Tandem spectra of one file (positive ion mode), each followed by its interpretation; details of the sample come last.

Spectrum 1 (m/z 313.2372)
{295.227, 100} C18H31O3+
{277.216, 57} C18H29O2+
{259.207, 5} C18H27O+
{185.114, 18}
{165.129, 7} C11H17O+
{147.118, 4} C11H15+
-> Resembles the [M+H]+ spectrum of FA 18:3;O2 (m/z 311.2217); the precursor differs by +H2. 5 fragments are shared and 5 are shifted. Likely C18H32O4, observed as [M+H]+. The scaffold is a hypothesis. Retention time: 19.2 min.

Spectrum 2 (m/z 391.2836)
{391.284, 8} precursor
{373.275, 65} C24H37O3+
{355.264, 100} C24H35O2+
{337.253, 32} C24H33O+
{327.269, 4} C23H35O+
{319.243, 7} C24H31+
{309.258, 100} C23H33+
{145.100, 6} C11H13+
-> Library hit: 12-Ketolithocholic acid; C24H38O4; [M+H]+; CC(CCC(=O)O)C1CCC2C3CCC4CC(O)CCC4(C)C3CC(=O)C12C. A positional isomer or stereoisomer could give the same spectrum. Retention time: 18.9 min.

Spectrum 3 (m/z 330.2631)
{295.224, 100} C18H31O3+
{295.182, 15}
{294.198, 7}
{277.238, 5} C15H33O4+
{277.218, 83} C18H29O2+
{267.196, 5} C16H27O3+
{259.206, 14} C18H27O+
{241.197, 8} C18H25+
{239.129, 7}
{231.218, 5}
{230.902, 5}
{221.129, 5}
{211.133, 13}
{193.120, 6}
{175.001, 5}
{171.106, 7}
{171.095, 11}
{165.129, 13} C11H17O+
{161.131, 6} C12H17+
{155.105, 23} C9H15O2+
{153.129, 4} C10H17O+
{149.133, 6} C11H17+
{139.112, 8} C9H15O+
{135.116, 6} C10H15+
{125.096, 5} C8H13O+
{107.082, 4}
{98.987, 7}
{81.071, 7} C6H9+
-> Likely formula C18H32O4 ([M+NH4]+, ion C18H36NO4+). Retention time: 19.2 min.

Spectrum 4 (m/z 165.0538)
{165.054, 100} precursor
{147.080, 1}
{147.060, 1}
{147.044, 1} C9H7O2+
{137.087, 1}
{137.061, 12} C8H9O2+
{124.024, 1}
{123.044, 17} C7H7O2+
-> The ion is C9H9O3+. Retention time: 18.3 min.

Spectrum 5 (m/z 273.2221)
{273.219, 51} precursor
{255.210, 100} C19H27+
{232.012, 9}
{227.178, 6} C17H23+
{217.194, 9} C16H25+
{215.179, 12} C16H23+
{203.177, 7}
{199.144, 4}
{191.184, 9}
{189.164, 4} C14H21+
{177.160, 6}
{163.148, 21} C12H19+
{161.131, 7} C12H17+
{159.118, 4} C12H15+
{149.131, 16} C11H17+
{147.112, 5}
{135.117, 7} C10H15+
{123.118, 5} C9H15+
-> The ion is C19H29O+. Retention time: 19.3 min.

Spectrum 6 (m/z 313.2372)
{313.234, 4} precursor
{295.228, 35} C18H31O3+
{277.217, 100} C18H29O2+
{259.207, 16} C18H27O+
{241.193, 8} C18H25+
{209.154, 9}
{191.143, 6}
{189.165, 4}
{187.148, 6}
{173.132, 12}
{149.132, 8} C11H17+
{147.117, 5} C11H15+
{135.116, 9} C10H15+
{121.102, 6} C9H13+
-> Level 3: related to the [M+H-2H2O]+ ion of 3alpha,6beta,7beta,12alpha-Tetrahydroxy-5beta-cholan-24-oic Acid, CC(CCC(=O)O)C1CCC2C3C(O)C(O)C4CC(O)CCC4(C)C3CC(O)C12C, with -C6H4 (-76.0313 Da). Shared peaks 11, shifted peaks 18. That gives C18H33O4+. Treat the relationship as a lead only. Retention time: 18.5 min.

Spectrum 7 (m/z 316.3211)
{316.321, 100} precursor
{298.310, 3} C19H40NO+
{106.087, 5}
{88.077, 2}
-> The ion is C19H42NO2+. Retention time: 18.9 min.

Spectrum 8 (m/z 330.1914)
{330.192, 65} precursor
{318.319, 5}
{312.277, 4}
{312.211, 8}
{312.184, 5} C16H26NO5+
{295.228, 19}
{277.217, 50}
{270.168, 18} C14H24NO4+
{259.204, 5}
{255.161, 21} C14H23O4+
{241.197, 5}
{213.143, 5}
{198.149, 18} C11H20NO2+
{195.136, 7}
{179.142, 4} C12H19O+
{171.107, 8}
{156.137, 5} C9H18NO+
{145.100, 6} C11H13+
{142.085, 4} C7H12NO2+
{138.128, 38} C9H16N+
{133.049, 7} C5H9O4+
{123.116, 100} C9H15+
{121.101, 5} C9H13+
{116.071, 13} C5H10NO2+
{115.038, 11} C5H7O3+
{81.070, 11} C6H9+
{69.072, 4}
-> Likely formula C16H27NO6 ([M+H]+, ion C16H28NO6+). Retention time: 18.9 min.

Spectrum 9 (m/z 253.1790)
{253.179, 48} precursor
{235.197, 8}
{235.171, 100} C15H23O2+
{235.143, 5}
{235.127, 6}
{217.162, 19}
{207.180, 24}
{199.145, 8}
{197.116, 11} C11H17O3+
{195.142, 18}
{193.162, 13}
{189.164, 25} C14H21+
{179.107, 4} C11H15O2+
{177.126, 12} C12H17O+
{175.148, 23} C13H19+
{159.118, 6} C12H15+
{139.076, 26} C8H11O2+
{119.084, 9} C9H11+
-> Likely formula C15H24O3 ([M+H]+, ion C15H25O3+). Retention time: 18.7 min.

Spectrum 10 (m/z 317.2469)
{317.248, 100} precursor
{299.234, 60} C21H31O+
{299.156, 4}
{281.233, 11}
{281.216, 5}
{271.258, 3}
{271.203, 4} C19H27O+
{239.188, 2}
{189.128, 5} C13H17O+
{135.110, 3}
-> Likely formula C21H32O2 ([M+H]+, ion C21H33O2+). Retention time: 18.5 min.
Possible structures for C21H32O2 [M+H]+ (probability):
- 5beta-pregnan-3,20-dione, CC(=O)C1CCC2C3CCC4CC(=O)CCC4(C)C3CCC12C, p=24%
- pregnenolone, CC(=O)C1CCC2C3CC=C4CC(O)CCC4(C)C3CCC12C, p=13%
- Norboletone, CCC1(O)CCC2C3CCC4=CC(=O)CCC4C3CCC21CC, p=6%
- none of these, p=57%

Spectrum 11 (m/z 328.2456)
{293.209, 22} C18H29O3+
{275.199, 100} C18H27O2+
{257.192, 20} C18H25O+
{247.205, 23} C17H27O+
{229.194, 4} C17H25+
{187.112, 5}
{159.112, 5}
-> Likely formula C18H30O4 ([M+NH4]+, ion C18H34NO4+). Retention time: 19.1 min.

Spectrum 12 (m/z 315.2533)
{297.243, 16} C18H33O3+
{279.232, 100} C18H31O2+
{261.220, 17} C18H29O+
{243.212, 8} C18H27+
{185.116, 7}
-> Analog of FA 18:2;O; mass difference +18.0106, +H2O. (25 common, 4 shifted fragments) That gives C18H35O4+. The formula is firmer than the structure. Retention time: 19.3 min.

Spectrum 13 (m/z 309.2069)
{309.207, 65} precursor
{291.195, 100} C18H27O3+
{273.185, 5} C18H25O2+
{263.202, 11} C17H27O2+
{245.187, 5}
-> Tentative composition C18H29O4+. Retention time: 19.2 min.

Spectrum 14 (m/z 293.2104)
{293.212, 60} precursor
{275.200, 100} C18H27O2+
{257.189, 20} C18H25O+
{247.208, 7} C17H27O+
{237.112, 6}
{221.153, 14} C14H21O2+
{219.175, 5} C15H23O+
{203.144, 6} C14H19O+
{185.134, 5}
{163.109, 5}
-> The ion is C18H29O3+. Retention time: 18.4 min.

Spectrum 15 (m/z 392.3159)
{374.299, 6}
{356.294, 100} C24H38NO+
{339.261, 16}
{321.260, 13} C24H33+
-> Likely formula C24H41NO3 ([M+H]+, ion C24H42NO3+). Retention time: 18.3 min.
Possible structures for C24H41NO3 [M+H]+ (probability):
- CC(CCC(N)=O)C1CCC2C3CCC4CC(O)CCC4(C)C3CC(O)C12C, p=48%
- CC(CCC(N)=O)C1CCC2C3C(O)CC4CC(O)CCC4(C)C3CCC12C, p=8%
- none of these, p=44%

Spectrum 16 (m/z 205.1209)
{205.123, 19} precursor
{187.112, 94} C13H15O+
{176.096, 4}
{159.116, 8} C12H15+
{149.023, 4}
{105.034, 100} C7H5O+
-> The ion is C13H17O2+. Retention time: 18.5 min.

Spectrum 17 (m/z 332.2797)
{315.248, 5}
{297.240, 31} C18H33O3+
{279.232, 100} C18H31O2+
{261.223, 13} C18H29O+
{243.208, 9}
{171.101, 4} C9H15O3+
-> Likely formula C18H34O4 ([M+NH4]+, ion C18H38NO4+). Retention time: 19.3 min.

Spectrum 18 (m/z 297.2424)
{297.241, 26} precursor
{281.051, 17}
{279.232, 100} C18H31O2+
{261.221, 16} C18H29O+
{171.101, 6} C9H15O3+
{133.064, 5} C9H9O+
-> The ion is C18H33O3+. May be an in-source fragment of scan 12. Retention time: 19.3 min.

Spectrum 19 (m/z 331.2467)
{313.240, 54} C18H33O4+
{313.065, 11}
{295.262, 5}
{295.226, 100} C18H31O3+
{278.219, 9}
{277.215, 70} C18H29O2+
{270.274, 8}
{259.209, 12} C18H27O+
{229.148, 5}
{211.135, 18}
{201.187, 5} C12H25O2+
{193.118, 8}
{185.120, 21}
{183.138, 6} C11H19O2+
{167.106, 15} C10H15O2+
{165.125, 9}
{161.132, 4} C12H17+
{157.122, 6} C9H17O2+
{147.119, 4} C11H15+
{139.111, 9} C9H15O+
{121.100, 11} C9H13+
{113.099, 9}
{113.057, 9}
-> Likely formula C18H34O5 ([M+H]+, ion C18H35O5+). Retention time: 17.8 min.

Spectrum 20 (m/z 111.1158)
{111.118, 100} precursor
{83.088, 5}
{69.072, 89} C5H9+
{55.055, 6} C4H7+
-> The ion is C8H15+. Retention time: 19.0 min.

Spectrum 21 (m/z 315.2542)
{297.244, 12} C18H33O3+
{297.201, 4}
{279.230, 100} C18H31O2+
{261.222, 9} C18H29O+
{243.210, 7} C18H27+
{233.225, 4} C17H29+
{147.116, 4} C11H15+
{137.134, 5} C10H17+
-> The ion is C18H35O4+. Retention time: 18.9 min.

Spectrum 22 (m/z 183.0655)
{165.055, 100} C9H9O3+
{155.044, 17}
{141.959, 24}
{138.972, 6}
{137.965, 13}
{137.059, 39} C8H9O2+
{127.019, 17}
{123.044, 30} C7H7O2+
{105.031, 5}
{98.982, 5}
{97.967, 7}
-> Likely formula C9H10O4 ([M+H]+, ion C9H11O4+). Retention time: 18.3 min.
Possible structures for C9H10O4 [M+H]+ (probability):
- Dihydrocaffeic acid, O=C(O)CCc1ccc(O)c(O)c1, p=15%
- COc1ccc(CC(=O)O)cc1O, p=5%
- 4-Hydroxyphenyllactic acid, CC(O)(C(=O)O)c1ccc(O)cc1, p=4%
- none of these, p=76%

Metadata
Acquired on: TripleTOF 5600
Run type: medium control
Method: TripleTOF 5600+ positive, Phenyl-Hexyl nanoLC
Treatment: 1 M NaCl (optimal)
Material: culture medium
Project: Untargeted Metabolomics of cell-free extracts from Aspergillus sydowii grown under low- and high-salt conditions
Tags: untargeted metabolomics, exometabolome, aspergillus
